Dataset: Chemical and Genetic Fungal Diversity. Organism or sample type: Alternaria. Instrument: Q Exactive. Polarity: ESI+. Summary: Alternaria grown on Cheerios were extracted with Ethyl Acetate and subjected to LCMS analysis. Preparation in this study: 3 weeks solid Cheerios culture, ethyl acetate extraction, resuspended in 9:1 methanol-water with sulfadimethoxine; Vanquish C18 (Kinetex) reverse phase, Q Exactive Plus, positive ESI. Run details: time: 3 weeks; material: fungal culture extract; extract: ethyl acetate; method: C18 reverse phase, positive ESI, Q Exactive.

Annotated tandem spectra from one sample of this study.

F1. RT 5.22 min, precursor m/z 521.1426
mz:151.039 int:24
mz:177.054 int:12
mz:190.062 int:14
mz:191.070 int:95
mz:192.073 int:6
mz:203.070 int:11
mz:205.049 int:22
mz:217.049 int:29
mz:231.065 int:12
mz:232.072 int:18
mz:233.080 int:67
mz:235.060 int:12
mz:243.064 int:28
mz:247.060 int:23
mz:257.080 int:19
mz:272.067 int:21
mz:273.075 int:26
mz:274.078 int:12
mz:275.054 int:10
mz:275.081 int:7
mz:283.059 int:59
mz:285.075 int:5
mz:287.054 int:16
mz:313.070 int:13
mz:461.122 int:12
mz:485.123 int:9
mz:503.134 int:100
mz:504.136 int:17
Ion formula C28H25O10+; adduct and structure open. Confidence 0.99.
Peaks:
- m/z 503.134 C28H23O9+
- m/z 485.123 C28H21O8+
- m/z 461.122 C26H21O8+
- m/z 313.070 C17H13O6+
- m/z 287.054 C15H11O6+
- m/z 285.075 C16H13O5+
- m/z 283.059 C16H11O5+
- m/z 275.054 C14H11O6+
- m/z 273.075 C15H13O5+
- m/z 272.067 C15H12O5+•
- m/z 257.080 C15H13O4+
- m/z 247.060 C13H11O5+
- m/z 243.064 C14H11O4+
- m/z 235.060 C12H11O5+
- m/z 233.080 C13H13O4+
- m/z 232.072 C13H12O4+•
- m/z 231.065 C13H11O4+
- m/z 217.049 C12H9O4+
- m/z 205.049 C11H9O4+
- m/z 203.070 C12H11O3+
- m/z 191.070 C11H11O3+
- m/z 190.062 C11H10O3+•
- m/z 177.054 C10H9O3+
- m/z 151.039 C8H7O3+

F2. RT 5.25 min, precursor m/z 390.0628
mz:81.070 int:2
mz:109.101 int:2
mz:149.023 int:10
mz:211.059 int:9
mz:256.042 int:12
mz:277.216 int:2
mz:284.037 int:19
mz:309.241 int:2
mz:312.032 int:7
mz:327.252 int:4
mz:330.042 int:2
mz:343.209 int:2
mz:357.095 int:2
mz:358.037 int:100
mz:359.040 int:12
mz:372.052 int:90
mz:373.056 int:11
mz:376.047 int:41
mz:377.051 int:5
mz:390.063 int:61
Likely formula C18H15NO7S ([M+H]+, ion C18H16NO7S+). Confidence 0.79.
Peaks:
- m/z 390.063 C18H16NO7S+ (precursor)
- m/z 376.047 C17H14NO7S+
- m/z 372.052 C18H14NO6S+
- m/z 358.037 C17H12NO6S+
- m/z 312.032 C16H10NO4S+
- m/z 284.037 C15H10NO3S+
- m/z 256.042 C14H10NO2S+
- m/z 211.059 C10H11O5+
- m/z 149.023 C8H5O3+

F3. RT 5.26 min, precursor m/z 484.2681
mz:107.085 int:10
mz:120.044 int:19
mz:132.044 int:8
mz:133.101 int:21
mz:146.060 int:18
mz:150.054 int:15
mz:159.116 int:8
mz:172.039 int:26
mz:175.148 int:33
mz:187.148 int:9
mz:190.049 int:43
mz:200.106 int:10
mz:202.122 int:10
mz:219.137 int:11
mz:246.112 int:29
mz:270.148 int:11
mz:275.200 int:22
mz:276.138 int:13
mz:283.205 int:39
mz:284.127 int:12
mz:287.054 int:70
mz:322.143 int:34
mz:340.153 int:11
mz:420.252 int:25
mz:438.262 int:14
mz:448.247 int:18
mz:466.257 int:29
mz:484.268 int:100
Ion formula C28H38NO6+; adduct and structure open. Confidence 0.99.
Peaks:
- m/z 484.268 C28H38NO6+ (precursor)
- m/z 466.257 C28H36NO5+
- m/z 448.247 C28H34NO4+
- m/z 438.262 C27H36NO4+
- m/z 420.252 C27H34NO3+
- m/z 340.153 C20H22NO4+
- m/z 322.143 C20H20NO3+
- m/z 287.054 C15H11O6+
- m/z 284.127 C17H18NO3+
- m/z 283.205 C20H27O+
- m/z 276.138 C19H18NO+
- m/z 275.200 C18H27O2+
- m/z 270.148 C17H20NO2+
- m/z 246.112 C14H16NO3+
- m/z 219.137 C14H19O2+
- m/z 202.122 C13H16NO+
- m/z 200.106 C13H14NO+
- m/z 190.049 C10H8NO3+
- m/z 187.148 C14H19+
- m/z 175.148 C13H19+
- m/z 172.039 C10H6NO2+
- m/z 159.116 C12H15+
- m/z 150.054 C8H8NO2+
- m/z 146.060 C9H8NO+
- m/z 133.101 C10H13+
- m/z 132.044 C8H6NO+
- m/z 120.044 C7H6NO+
- m/z 107.085 C8H11+

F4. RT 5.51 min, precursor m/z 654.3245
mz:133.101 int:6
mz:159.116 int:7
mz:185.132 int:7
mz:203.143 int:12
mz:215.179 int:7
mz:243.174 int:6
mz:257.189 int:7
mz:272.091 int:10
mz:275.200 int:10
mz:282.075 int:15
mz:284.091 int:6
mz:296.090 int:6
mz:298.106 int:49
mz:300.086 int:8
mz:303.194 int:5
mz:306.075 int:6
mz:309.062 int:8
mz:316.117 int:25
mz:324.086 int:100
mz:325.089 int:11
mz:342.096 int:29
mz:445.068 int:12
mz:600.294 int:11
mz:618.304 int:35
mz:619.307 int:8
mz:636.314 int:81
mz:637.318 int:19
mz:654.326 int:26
Likely formula C36H47NO10 ([M+H]+, ion C36H48NO10+). Confidence 0.96.
Peaks:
- m/z 654.326 C36H48NO10+ (precursor)
- m/z 636.314 C36H46NO9+
- m/z 618.304 C36H44NO8+
- m/z 600.294 C36H42NO7+
- m/z 342.096 C18H16NO6+
- m/z 324.086 C18H14NO5+
- m/z 316.117 C17H18NO5+
- m/z 306.075 C18H12NO4+
- m/z 303.194 C19H27O3+
- m/z 300.086 C16H14NO5+
- m/z 298.106 C17H16NO4+
- m/z 296.090 C17H14NO4+
- m/z 284.091 C16H14NO4+
- m/z 282.075 C16H12NO4+
- m/z 275.200 C18H27O2+
- m/z 272.091 C15H14NO4+
- m/z 257.189 C18H25O+
- m/z 243.174 C17H23O+
- m/z 215.179 C16H23+
- m/z 203.143 C14H19O+
- m/z 185.132 C14H17+
- m/z 159.116 C12H15+
- m/z 133.101 C10H13+

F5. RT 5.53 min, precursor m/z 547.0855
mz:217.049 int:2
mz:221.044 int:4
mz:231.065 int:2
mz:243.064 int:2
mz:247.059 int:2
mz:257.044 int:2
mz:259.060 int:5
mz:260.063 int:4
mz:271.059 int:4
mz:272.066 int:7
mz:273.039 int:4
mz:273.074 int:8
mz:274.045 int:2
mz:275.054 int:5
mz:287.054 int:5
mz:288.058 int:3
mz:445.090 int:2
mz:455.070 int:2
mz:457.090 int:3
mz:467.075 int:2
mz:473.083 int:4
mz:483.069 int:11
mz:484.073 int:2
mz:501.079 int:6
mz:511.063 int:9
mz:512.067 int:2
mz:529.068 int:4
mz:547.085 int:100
Likely formula C28H18O12 ([M+H]+, ion C28H19O12+). Confidence 0.97.
Peaks:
- m/z 547.085 C28H19O12+ (precursor)
- m/z 501.079 C27H17O10+
- m/z 483.069 C27H15O9+
- m/z 467.075 C27H15O8+
- m/z 457.090 C26H17O8+
- m/z 445.090 C25H17O8+
- m/z 287.054 C15H11O6+
- m/z 275.054 C14H11O6+
- m/z 273.039 C14H9O6+
- m/z 271.059 C15H11O5+
- m/z 259.060 C14H11O5+
- m/z 257.044 C14H9O5+
- m/z 247.059 C13H11O5+
- m/z 243.064 C14H11O4+
- m/z 231.065 C13H11O4+
- m/z 221.044 C11H9O5+
- m/z 217.049 C12H9O4+

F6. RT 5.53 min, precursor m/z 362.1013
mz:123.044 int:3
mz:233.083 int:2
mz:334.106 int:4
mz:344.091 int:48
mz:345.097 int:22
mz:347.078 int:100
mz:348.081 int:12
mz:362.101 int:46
Level 4: C21H15NO5 | [M+H]+.
Peaks:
- m/z 362.101 C21H16NO5+ (precursor)
- m/z 347.078 C20H13NO5+•
- m/z 344.091 C21H14NO4+
- m/z 334.106 C20H16NO4+

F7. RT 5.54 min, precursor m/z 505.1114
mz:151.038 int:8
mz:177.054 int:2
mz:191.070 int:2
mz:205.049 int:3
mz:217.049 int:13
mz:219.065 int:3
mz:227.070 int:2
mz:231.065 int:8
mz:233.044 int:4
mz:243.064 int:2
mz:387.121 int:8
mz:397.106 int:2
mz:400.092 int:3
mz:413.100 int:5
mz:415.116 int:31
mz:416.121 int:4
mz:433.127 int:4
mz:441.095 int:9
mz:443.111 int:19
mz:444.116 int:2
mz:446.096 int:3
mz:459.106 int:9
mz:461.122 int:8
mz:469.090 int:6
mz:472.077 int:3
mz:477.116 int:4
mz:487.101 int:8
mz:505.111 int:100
Ion formula C27H21O10+; adduct and structure open. Confidence 0.97.
Peaks:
- m/z 505.111 C27H21O10+ (precursor)
- m/z 487.101 C27H19O9+
- m/z 477.116 C26H21O9+
- m/z 469.090 C27H17O8+
- m/z 461.122 C26H21O8+
- m/z 459.106 C26H19O8+
- m/z 443.111 C26H19O7+
- m/z 441.095 C26H17O7+
- m/z 433.127 C25H21O7+
- m/z 415.116 C25H19O6+
- m/z 413.100 C25H17O6+
- m/z 397.106 C25H17O5+
- m/z 387.121 C24H19O5+
- m/z 243.064 C14H11O4+
- m/z 233.044 C12H9O5+
- m/z 231.065 C13H11O4+
- m/z 227.070 C14H11O3+
- m/z 219.065 C12H11O4+
- m/z 217.049 C12H9O4+
- m/z 205.049 C11H9O4+
- m/z 191.070 C11H11O3+
- m/z 177.054 C10H9O3+
- m/z 151.038 C8H7O3+

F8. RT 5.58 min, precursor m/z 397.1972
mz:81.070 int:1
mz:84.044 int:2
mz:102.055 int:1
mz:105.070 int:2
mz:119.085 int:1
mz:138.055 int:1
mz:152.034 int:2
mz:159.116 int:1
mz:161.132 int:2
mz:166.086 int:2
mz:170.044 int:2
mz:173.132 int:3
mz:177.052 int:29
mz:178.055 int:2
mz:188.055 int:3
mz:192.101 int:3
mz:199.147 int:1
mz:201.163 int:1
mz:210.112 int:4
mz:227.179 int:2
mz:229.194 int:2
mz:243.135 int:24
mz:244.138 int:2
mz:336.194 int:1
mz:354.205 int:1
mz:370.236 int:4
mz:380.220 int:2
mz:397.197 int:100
Likely formula C22H30O5 ([M+Na]+, ion C22H30NaO5+). Confidence 0.93.
Peaks:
- m/z 397.197 C22H30NaO5+ (precursor)
- m/z 243.135 C14H20NaO2+
- m/z 229.194 C17H25+
- m/z 227.179 C17H23+
- m/z 201.163 C15H21+
- m/z 199.147 C15H19+
- m/z 177.052 C8H10NaO3+
- m/z 173.132 C13H17+
- m/z 161.132 C12H17+
- m/z 159.116 C12H15+
- m/z 105.070 C8H9+
- m/z 81.070 C6H9+

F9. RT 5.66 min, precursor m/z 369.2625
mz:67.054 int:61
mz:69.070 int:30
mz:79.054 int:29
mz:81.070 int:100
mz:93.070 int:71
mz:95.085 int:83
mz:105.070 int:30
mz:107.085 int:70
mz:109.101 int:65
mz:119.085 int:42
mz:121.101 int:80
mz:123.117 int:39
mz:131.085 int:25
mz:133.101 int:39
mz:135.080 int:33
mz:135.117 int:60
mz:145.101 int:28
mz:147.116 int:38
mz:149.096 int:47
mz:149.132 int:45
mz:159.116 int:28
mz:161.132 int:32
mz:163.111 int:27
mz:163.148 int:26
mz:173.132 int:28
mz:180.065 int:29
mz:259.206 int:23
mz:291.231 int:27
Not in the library, but it fragments like MG 18:3 offset by +15.9949 = +O. 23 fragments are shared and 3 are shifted. Ion C21H37O5+, neutral C21H36O5. Probably an extra oxygen (hydroxylated or oxidized form); the site is not known. Treat the relationship as a lead only.
Peaks:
- m/z 259.206 C18H27O+
- m/z 173.132 C13H17+
- m/z 163.148 C12H19+
- m/z 163.111 C11H15O+
- m/z 161.132 C12H17+
- m/z 159.116 C12H15+
- m/z 149.132 C11H17+
- m/z 149.096 C10H13O+
- m/z 147.116 C11H15+
- m/z 145.101 C11H13+
- m/z 135.117 C10H15+
- m/z 135.080 C9H11O+
- m/z 133.101 C10H13+
- m/z 131.085 C10H11+
- m/z 123.117 C9H15+
- m/z 121.101 C9H13+
- m/z 119.085 C9H11+
- m/z 109.101 C8H13+
- m/z 107.085 C8H11+
- m/z 105.070 C8H9+
- m/z 95.085 C7H11+
- m/z 93.070 C7H9+
- m/z 81.070 C6H9+
- m/z 79.054 C6H7+
- m/z 69.070 C5H9+
- m/z 67.054 C5H7+

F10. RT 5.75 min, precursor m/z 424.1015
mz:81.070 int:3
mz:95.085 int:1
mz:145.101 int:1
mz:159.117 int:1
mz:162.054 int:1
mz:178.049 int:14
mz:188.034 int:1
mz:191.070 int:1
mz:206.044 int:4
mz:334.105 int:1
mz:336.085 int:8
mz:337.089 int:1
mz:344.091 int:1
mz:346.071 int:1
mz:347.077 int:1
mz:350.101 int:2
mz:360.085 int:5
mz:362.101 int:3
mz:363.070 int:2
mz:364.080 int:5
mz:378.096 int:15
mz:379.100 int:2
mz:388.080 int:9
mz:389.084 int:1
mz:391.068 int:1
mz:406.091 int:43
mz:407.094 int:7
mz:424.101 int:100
Likely formula C22H17NO8 ([M+H]+, ion C22H18NO8+). Confidence 0.94.
Peaks:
- m/z 424.101 C22H18NO8+ (precursor)
- m/z 406.091 C22H16NO7+
- m/z 388.080 C22H14NO6+
- m/z 378.096 C21H16NO6+
- m/z 364.080 C20H14NO6+
- m/z 362.101 C21H16NO5+
- m/z 360.085 C21H14NO5+
- m/z 350.101 C20H16NO5+
- m/z 336.085 C19H14NO5+
- m/z 206.044 C10H8NO4+
- m/z 178.049 C9H8NO3+
- m/z 81.070 C6H9+

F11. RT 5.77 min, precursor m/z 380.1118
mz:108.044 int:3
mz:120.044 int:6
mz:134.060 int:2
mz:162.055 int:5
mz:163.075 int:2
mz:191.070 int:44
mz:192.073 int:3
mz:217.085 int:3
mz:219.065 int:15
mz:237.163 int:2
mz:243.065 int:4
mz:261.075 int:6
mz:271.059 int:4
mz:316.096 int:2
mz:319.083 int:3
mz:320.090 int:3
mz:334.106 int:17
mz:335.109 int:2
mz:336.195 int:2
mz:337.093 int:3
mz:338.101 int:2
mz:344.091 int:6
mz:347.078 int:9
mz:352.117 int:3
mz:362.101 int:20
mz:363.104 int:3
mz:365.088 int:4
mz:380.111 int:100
Likely formula C21H17NO6 ([M+H]+, ion C21H18NO6+). Confidence 0.91.
Peaks:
- m/z 380.111 C21H18NO6+ (precursor)
- m/z 362.101 C21H16NO5+
- m/z 352.117 C20H18NO5+
- m/z 347.078 C20H13NO5+•
- m/z 344.091 C21H14NO4+
- m/z 338.101 C19H16NO5+
- m/z 334.106 C20H16NO4+
- m/z 320.090 C19H14NO4+
- m/z 316.096 C20H14NO3+
- m/z 271.059 C15H11O5+
- m/z 261.075 C14H13O5+
- m/z 243.065 C14H11O4+
- m/z 219.065 C12H11O4+
- m/z 217.085 C13H13O3+
- m/z 191.070 C11H11O3+
- m/z 163.075 C10H11O2+
- m/z 162.055 C9H8NO2+
- m/z 134.060 C8H8NO+
- m/z 120.044 C7H6NO+
- m/z 108.044 C6H6NO+

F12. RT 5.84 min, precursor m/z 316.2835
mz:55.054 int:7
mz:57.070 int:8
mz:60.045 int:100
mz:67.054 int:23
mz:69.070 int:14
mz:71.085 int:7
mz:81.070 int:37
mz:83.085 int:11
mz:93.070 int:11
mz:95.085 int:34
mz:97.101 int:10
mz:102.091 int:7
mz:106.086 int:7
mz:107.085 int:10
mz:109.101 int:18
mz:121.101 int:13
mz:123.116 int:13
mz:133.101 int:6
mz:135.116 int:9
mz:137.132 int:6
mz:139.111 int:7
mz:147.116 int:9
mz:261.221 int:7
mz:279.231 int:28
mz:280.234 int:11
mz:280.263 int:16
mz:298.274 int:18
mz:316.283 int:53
Ion formula C18H38NO3+; adduct and structure open. Confidence 0.99.
Peaks:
- m/z 316.283 C18H38NO3+ (precursor)
- m/z 298.274 C18H36NO2+
- m/z 280.263 C18H34NO+
- m/z 147.116 C11H15+
- m/z 139.111 C9H15O+
- m/z 137.132 C10H17+
- m/z 135.116 C10H15+
- m/z 133.101 C10H13+
- m/z 123.116 C9H15+
- m/z 121.101 C9H13+
- m/z 109.101 C8H13+
- m/z 107.085 C8H11+
- m/z 106.086 C4H12NO2+
- m/z 102.091 C5H12NO+
- m/z 97.101 C7H13+
- m/z 95.085 C7H11+
- m/z 93.070 C7H9+
- m/z 83.085 C6H11+
- m/z 81.070 C6H9+
- m/z 71.085 C5H11+
- m/z 69.070 C5H9+
- m/z 67.054 C5H7+
- m/z 60.045 C2H6NO+
- m/z 57.070 C4H9+
- m/z 55.054 C4H7+

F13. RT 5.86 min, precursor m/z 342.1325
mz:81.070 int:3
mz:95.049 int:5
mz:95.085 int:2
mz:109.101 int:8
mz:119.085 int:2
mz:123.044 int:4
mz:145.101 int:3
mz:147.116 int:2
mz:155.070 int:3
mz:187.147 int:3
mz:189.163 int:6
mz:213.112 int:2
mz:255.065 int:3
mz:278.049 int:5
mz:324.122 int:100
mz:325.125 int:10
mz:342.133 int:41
Likely formula C19H19NO5 ([M+H]+, ion C19H20NO5+). Confidence 0.88.
Peaks:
- m/z 342.133 C19H20NO5+ (precursor)
- m/z 324.122 C19H18NO4+
- m/z 123.044 C7H7O2+
- m/z 109.101 C8H13+
- m/z 95.049 C6H7O+

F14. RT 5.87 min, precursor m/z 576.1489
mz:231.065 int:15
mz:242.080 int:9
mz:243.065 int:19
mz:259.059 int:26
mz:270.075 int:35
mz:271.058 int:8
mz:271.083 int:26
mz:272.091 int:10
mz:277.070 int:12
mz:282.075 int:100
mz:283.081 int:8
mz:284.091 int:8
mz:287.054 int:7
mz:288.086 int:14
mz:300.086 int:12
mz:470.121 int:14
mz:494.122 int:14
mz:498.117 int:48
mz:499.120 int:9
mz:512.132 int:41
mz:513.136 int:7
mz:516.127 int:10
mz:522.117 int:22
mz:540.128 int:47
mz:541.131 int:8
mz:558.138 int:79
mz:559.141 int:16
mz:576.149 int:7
Likely formula C30H25NO11 ([M+H]+, ion C30H26NO11+). Confidence 0.97.
Peaks:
- m/z 576.149 C30H26NO11+ (precursor)
- m/z 558.138 C30H24NO10+
- m/z 540.128 C30H22NO9+
- m/z 522.117 C30H20NO8+
- m/z 516.127 C28H22NO9+
- m/z 512.132 C29H22NO8+
- m/z 498.117 C28H20NO8+
- m/z 494.122 C29H20NO7+
- m/z 470.121 C27H20NO7+
- m/z 300.086 C16H14NO5+
- m/z 288.086 C15H14NO5+
- m/z 287.054 C15H11O6+
- m/z 284.091 C16H14NO4+
- m/z 282.075 C16H12NO4+
- m/z 277.070 C14H13O6+
- m/z 272.091 C15H14NO4+
- m/z 271.083 C15H13NO4+•
- m/z 271.058 C15H11O5+
- m/z 270.075 C15H12NO4+
- m/z 259.059 C14H11O5+
- m/z 243.065 C14H11O4+
- m/z 242.080 C14H12NO3+
- m/z 231.065 C13H11O4+

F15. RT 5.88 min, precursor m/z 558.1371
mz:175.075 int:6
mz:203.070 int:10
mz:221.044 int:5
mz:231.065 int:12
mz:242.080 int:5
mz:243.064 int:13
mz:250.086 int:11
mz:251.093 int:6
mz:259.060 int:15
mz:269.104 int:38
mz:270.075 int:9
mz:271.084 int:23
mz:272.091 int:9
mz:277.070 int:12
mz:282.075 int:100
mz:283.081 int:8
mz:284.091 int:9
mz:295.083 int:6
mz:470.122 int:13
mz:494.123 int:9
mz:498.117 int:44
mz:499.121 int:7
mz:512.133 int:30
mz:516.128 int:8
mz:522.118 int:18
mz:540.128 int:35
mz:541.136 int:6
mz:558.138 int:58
Likely formula C30H23NO10 ([M+H]+, ion C30H24NO10+). Confidence 0.97.
Peaks:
- m/z 558.138 C30H24NO10+ (precursor)
- m/z 540.128 C30H22NO9+
- m/z 522.118 C30H20NO8+
- m/z 516.128 C28H22NO9+
- m/z 512.133 C29H22NO8+
- m/z 498.117 C28H20NO8+
- m/z 494.123 C29H20NO7+
- m/z 470.122 C27H20NO7+
- m/z 284.091 C16H14NO4+
- m/z 282.075 C16H12NO4+
- m/z 277.070 C14H13O6+
- m/z 272.091 C15H14NO4+
- m/z 271.084 C15H13NO4+•
- m/z 270.075 C15H12NO4+
- m/z 269.104 C16H15NO3+•
- m/z 259.060 C14H11O5+
- m/z 250.086 C16H12NO2+
- m/z 243.064 C14H11O4+
- m/z 242.080 C14H12NO3+
- m/z 231.065 C13H11O4+
- m/z 221.044 C11H9O5+
- m/z 203.070 C12H11O3+
- m/z 175.075 C11H11O2+

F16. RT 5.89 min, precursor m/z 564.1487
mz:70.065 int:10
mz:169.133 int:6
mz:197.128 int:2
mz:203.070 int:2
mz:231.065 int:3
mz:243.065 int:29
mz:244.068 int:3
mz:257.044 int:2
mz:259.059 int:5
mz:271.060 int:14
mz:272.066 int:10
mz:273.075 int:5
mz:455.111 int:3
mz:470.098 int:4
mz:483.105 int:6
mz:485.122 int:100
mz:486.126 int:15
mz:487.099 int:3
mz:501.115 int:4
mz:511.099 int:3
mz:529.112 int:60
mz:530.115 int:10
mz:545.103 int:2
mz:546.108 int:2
Likely formula C29H22O11 ([M+NH4]+, ion C29H26NO11+). Confidence 0.97.
Peaks:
- m/z 529.112 C29H21O10+
- m/z 501.115 C28H21O9+
- m/z 485.122 C28H21O8+
- m/z 483.105 C28H19O8+
- m/z 273.075 C15H13O5+
- m/z 272.066 C15H12O5+•
- m/z 271.060 C15H11O5+
- m/z 259.059 C14H11O5+
- m/z 243.065 C14H11O4+

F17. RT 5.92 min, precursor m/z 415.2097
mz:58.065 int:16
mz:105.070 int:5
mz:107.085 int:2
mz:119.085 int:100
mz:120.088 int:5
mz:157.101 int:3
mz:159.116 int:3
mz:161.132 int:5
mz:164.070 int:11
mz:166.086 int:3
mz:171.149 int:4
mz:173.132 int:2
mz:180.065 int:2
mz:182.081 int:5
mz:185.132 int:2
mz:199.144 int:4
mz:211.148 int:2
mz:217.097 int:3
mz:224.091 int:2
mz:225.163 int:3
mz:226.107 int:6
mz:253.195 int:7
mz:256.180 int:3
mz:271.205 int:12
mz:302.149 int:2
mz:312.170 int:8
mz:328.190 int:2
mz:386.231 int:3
Ion formula C24H31O6+; adduct and structure open. Confidence 0.97.
Peaks:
- m/z 271.205 C19H27O+
- m/z 253.195 C19H25+
- m/z 161.132 C12H17+
- m/z 119.085 C9H11+
- m/z 105.070 C8H9+

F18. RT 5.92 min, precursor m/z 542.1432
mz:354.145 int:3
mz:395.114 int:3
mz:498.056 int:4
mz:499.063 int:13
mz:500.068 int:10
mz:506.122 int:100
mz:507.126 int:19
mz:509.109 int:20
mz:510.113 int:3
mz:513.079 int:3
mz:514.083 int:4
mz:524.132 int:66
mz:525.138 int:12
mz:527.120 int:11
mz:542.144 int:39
Ion formula C30H24NO9+; adduct and structure open. Confidence 0.97.
Peaks:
- m/z 542.144 C30H24NO9+ (precursor)
- m/z 527.120 C29H21NO9+•
- m/z 524.132 C30H22NO8+
- m/z 509.109 C29H19NO8+•
- m/z 506.122 C30H20NO7+

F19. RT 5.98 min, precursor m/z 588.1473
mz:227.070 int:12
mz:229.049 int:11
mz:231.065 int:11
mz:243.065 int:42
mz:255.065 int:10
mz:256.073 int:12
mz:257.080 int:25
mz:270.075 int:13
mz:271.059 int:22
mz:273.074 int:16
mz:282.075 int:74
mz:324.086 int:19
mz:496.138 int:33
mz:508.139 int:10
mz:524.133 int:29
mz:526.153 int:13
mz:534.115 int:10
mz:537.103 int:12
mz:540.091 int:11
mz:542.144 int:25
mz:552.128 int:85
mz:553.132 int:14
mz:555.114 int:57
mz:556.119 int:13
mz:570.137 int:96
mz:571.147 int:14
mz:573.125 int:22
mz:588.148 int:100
Likely formula C31H25NO11 ([M+H]+, ion C31H26NO11+). Confidence 0.95.
Peaks:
- m/z 588.148 C31H26NO11+ (precursor)
- m/z 573.125 C30H23NO11+•
- m/z 571.147 C31H25NO10+•
- m/z 570.137 C31H24NO10+
- m/z 555.114 C30H21NO10+•
- m/z 552.128 C31H22NO9+
- m/z 542.144 C30H24NO9+
- m/z 540.091 C29H18NO10+
- m/z 537.103 C30H19NO9+•
- m/z 534.115 C31H20NO8+
- m/z 524.133 C30H22NO8+
- m/z 508.139 C30H22NO7+
- m/z 496.138 C29H22NO7+
- m/z 324.086 C18H14NO5+
- m/z 282.075 C16H12NO4+
- m/z 273.074 C15H13O5+
- m/z 271.059 C15H11O5+
- m/z 270.075 C15H12NO4+
- m/z 257.080 C15H13O4+
- m/z 256.073 C15H12O4+•
- m/z 255.065 C15H11O4+
- m/z 243.065 C14H11O4+
- m/z 231.065 C13H11O4+
- m/z 229.049 C13H9O4+
- m/z 227.070 C14H11O3+

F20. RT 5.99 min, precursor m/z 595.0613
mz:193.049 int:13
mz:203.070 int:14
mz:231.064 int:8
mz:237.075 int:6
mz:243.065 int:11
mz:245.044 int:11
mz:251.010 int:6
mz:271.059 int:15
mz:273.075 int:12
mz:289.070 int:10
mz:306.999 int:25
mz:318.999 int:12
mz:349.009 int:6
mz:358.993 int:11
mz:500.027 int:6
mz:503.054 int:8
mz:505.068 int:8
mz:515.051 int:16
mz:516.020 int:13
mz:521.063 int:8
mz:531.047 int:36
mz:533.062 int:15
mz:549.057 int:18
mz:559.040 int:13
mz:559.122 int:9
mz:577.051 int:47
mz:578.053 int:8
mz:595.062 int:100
Likely formula C29H19ClO12 ([M+H]+, ion C29H20ClO12+). Confidence 0.97.
Peaks:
- m/z 595.062 C29H20ClO12+ (precursor)
- m/z 577.051 C29H18ClO11+
- m/z 559.040 C29H16ClO10+
- m/z 549.057 C28H18ClO10+
- m/z 533.062 C28H18ClO9+
- m/z 531.047 C28H16ClO9+
- m/z 521.063 C27H18ClO9+
- m/z 515.051 C28H16ClO8+
- m/z 505.068 C27H18ClO8+
- m/z 500.027 C27H13ClO8+•
- m/z 358.993 C17H8ClO7+
- m/z 349.009 C16H10ClO7+
- m/z 318.999 C15H8ClO6+
- m/z 306.999 C14H8ClO6+
- m/z 289.070 C15H13O6+
- m/z 273.075 C15H13O5+
- m/z 271.059 C15H11O5+
- m/z 251.010 C12H8ClO4+
- m/z 245.044 C13H9O5+
- m/z 243.065 C14H11O4+
- m/z 231.064 C13H11O4+
- m/z 203.070 C12H11O3+
- m/z 193.049 C10H9O4+
